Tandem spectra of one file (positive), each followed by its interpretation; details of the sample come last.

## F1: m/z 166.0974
166.0975 51 (C8H12N3O+ precursor)
149.0710 1
148.0755 3
125.0710 8 (C6H9N2O+ loss of C2H3N)
124.0869 100 (C6H10N3+ loss of C2H2O)
120.0807 1
107.0490 2
80.9478 2
ID: Likely formula C8H11N3O ([M+H]+, ion C8H12N3O+). It comes off at 96 s.

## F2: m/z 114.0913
114.0914 100 (C6H12NO+ precursor)
97.0648 4 (C6H9O+ loss of NH3)
96.0807 10 (C6H10N+ loss of H2O)
86.0964 2 (C5H12N+ loss of CO)
86.0712 2
86.0602 2 (C4H8NO+ loss of C2H4)
80.9729 1
79.0542 15 (C6H7+ loss of H2O + NH3)
72.0808 2 (C4H10N+ loss of C2H2O)
72.0444 2 (C3H6NO+ loss of C3H6)
71.0856 2 (C5H11+ loss of HNCO)
69.0700 10 (C5H9+ loss of CH3NO)
68.0496 1 (C4H6N+ loss of C2H6O)
65.0954 1
55.0544 2 (C4H7+ loss of C2H5NO)
ID: Ion formula C6H12NO+; adduct and structure open. It comes off at 98 s.

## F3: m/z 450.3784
450.3788 100 (C24H52NO6+ precursor)
432.3682 16 (C24H50NO5+ loss of H2O)
388.3681 2
388.3416 22 (C22H46NO4+ loss of C2H6O2)
344.3376 2
344.3157 19 (C20H42NO3+)
303.2166 3
300.2895 55 (C18H38NO2+)
256.2633 63 (C16H34NO+)
240.2696 1
212.2374 6 (C14H30N+)
197.7830 1
132.1023 1
103.0460 1
102.0914 2
91.0869 1
89.0595 2
88.0757 1
69.9335 1
50.0407 3
ID: Likely formula C24H51NO6 ([M+H]+, ion C24H52NO6+). It comes off at 94 s.
Chance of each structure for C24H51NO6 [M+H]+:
- CCCCCCCCCCCCN(CCOCCOCCO)CCOCCOCCO: 16%
- CCCCCCCCCCCCN(CCOCCO)CCOCCOCCOCCO (in silico): 15%
- other: 69%

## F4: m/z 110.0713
110.0713 100 (C5H8N3+ precursor)
103.0825 4
93.0447 12 (C5H5N2+ loss of NH3)
81.0550 5
69.0448 6 (C3H5N2+ loss of C2H3N)
61.0046 4
ID: Ion formula C5H8N3+; adduct and structure open. It comes off at 104 s.

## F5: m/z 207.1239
207.1246 12 (C10H15N4O+ precursor)
198.0160 2
190.0977 4 (C10H12N3O+ loss of NH3)
166.0976 11 (C8H12N3O+ loss of C2H3N)
165.1135 100 (C8H13N4+ loss of C2H2O)
148.0867 7 (C8H10N3+ loss of C2H5NO)
124.0867 16 (C6H10N3+ loss of C4H5NO)
89.0597 19
87.0441 4
83.0604 10 (C4H7N2+)
73.0648 21 (C4H9O+)
69.0077 2
64.0080 2
59.0493 3
ID: Ion formula C10H15N4O+; adduct and structure open. It comes off at 105 s.

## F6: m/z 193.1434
193.1423 5 (C9H21O4+ precursor)
175.1482 7
109.1008 6 (C8H13+ loss of CH8O4)
107.9668 13
87.0440 12 (C4H7O2+)
71.9155 4
59.0493 100 (C3H7O+)
53.9400 4
ID: Likely formula C9H20O4 ([M+H]+, ion C9H21O4+). Class: Organooxygen compounds. It comes off at 102 s.
Chance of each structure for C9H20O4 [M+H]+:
- 2-[2-(2-hydroxypropoxy)propoxy]propan-1-ol, CC(O)COC(C)COC(C)CO: 10%
- 3-[3-(3-hydroxypropoxy)propoxy]propan-1-ol, OCCCOCCCOCCCO: 10%
- 1-[2-(2-hydroxypropoxy)propoxy]propan-2-ol, CC(O)COCC(C)OCC(C)O: 5%
- other: 75%

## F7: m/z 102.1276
102.1277 100 (C6H16N+ precursor)
74.0964 26 (C4H12N+ loss of C2H4)
72.0808 5 (C4H10N+ loss of C2H6)
58.0653 11 (C3H8N+ loss of C3H8)
ID: Likely formula C6H15N ([M+H]+, ion C6H16N+). Class: Organonitrogen compounds. It comes off at 105 s.
Chance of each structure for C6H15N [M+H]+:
- Triethylamine, CCN(CC)CC: 45%
- other: 55%

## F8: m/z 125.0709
125.0709 100 (C6H9N2O+ precursor)
108.0443 6 (C6H6NO+ loss of NH3)
107.0604 4 (C6H7N2+ loss of H2O)
84.0444 68 (C4H6NO+ loss of C2H3N)
83.0603 1
ID: Ion formula C6H9N2O+; adduct and structure open. It comes off at 105 s.

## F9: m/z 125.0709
125.0709 100 (C6H9N2O+ precursor)
108.0636 1
107.0603 5 (C6H7N2+ loss of H2O)
84.0444 65 (C4H6NO+ loss of C2H3N)
83.0603 3 (C4H7N2+ loss of C2H2O)
69.9467 1
66.0339 1
57.0608 1
ID: Ion formula C6H9N2O+; adduct and structure open. It comes off at 96 s.

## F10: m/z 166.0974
166.0975 45 (C8H12N3O+ precursor)
148.0866 1
148.0757 2
125.0710 8 (C6H9N2O+ loss of C2H3N)
124.0869 100 (C6H10N3+ loss of C2H2O)
123.0792 1
120.0809 2
84.0443 1
80.9479 1
ID: Likely formula C8H11N3O ([M+H]+, ion C8H12N3O+). It comes off at 106 s.

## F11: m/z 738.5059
597.4869 80 (C39H65O4+)
575.5010 12
306.2789 12 (C20H36NO+)
261.2207 10 (C18H29O+)
164.0086 34
161.1326 12 (C12H17+)
147.1168 14 (C11H15+)
137.1325 14 (C10H17+)
135.1171 32 (C10H15+)
133.1012 23 (C10H13+)
131.0855 12 (C10H11+)
123.1169 22 (C9H15+)
121.1011 48 (C9H13+)
120.9662 40
119.0855 12 (C9H11+)
109.1011 36 (C8H13+)
107.0855 24 (C8H11+)
105.0699 11 (C8H9+)
97.1012 12 (C7H13+)
95.0856 91 (C7H11+)
93.0699 47 (C7H9+)
91.0541 17 (C7H7+)
83.0854 15 (C6H11+)
81.0699 100 (C6H9+)
79.0542 28 (C6H7+)
69.0700 20 (C5H9+)
67.0543 64 (C5H7+)
55.0545 12 (C4H7+)
ID: [M+H]+ of PE 36:5, C41H72NO8P (rule-based lipid annotation). It comes off at 102 s.

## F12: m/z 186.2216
186.2217 100 (C12H28N+ precursor)
168.0463 4
134.1749 3
105.9999 3
85.1011 30 (C6H13+)
71.0856 70 (C5H11+)
57.0701 83 (C4H9+)
54.9107 3
ID: Ion formula C12H28N+; adduct and structure open. Class: Organonitrogen compounds. It comes off at 101 s.

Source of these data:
Organism: Komagataella phaffii
Acquired on: Q Exactive HF
Preparation in this study: HILIC separation on ACQUITY UPLC BEH Amide column (2.1 x 150 mm, 1.7 um), 10 mM ammonium formate with 0.125% formic acid, water/acetonitrile gradient; Q Exactive HF data-dependent MS/MS, positive mode.
Method: HILIC BEH Amide, positive mode, Q Exactive HF, ddMS2
Dataset: Komagataella phaffii metabolites BEH Amide 10mM HCOONH4 17min
Repository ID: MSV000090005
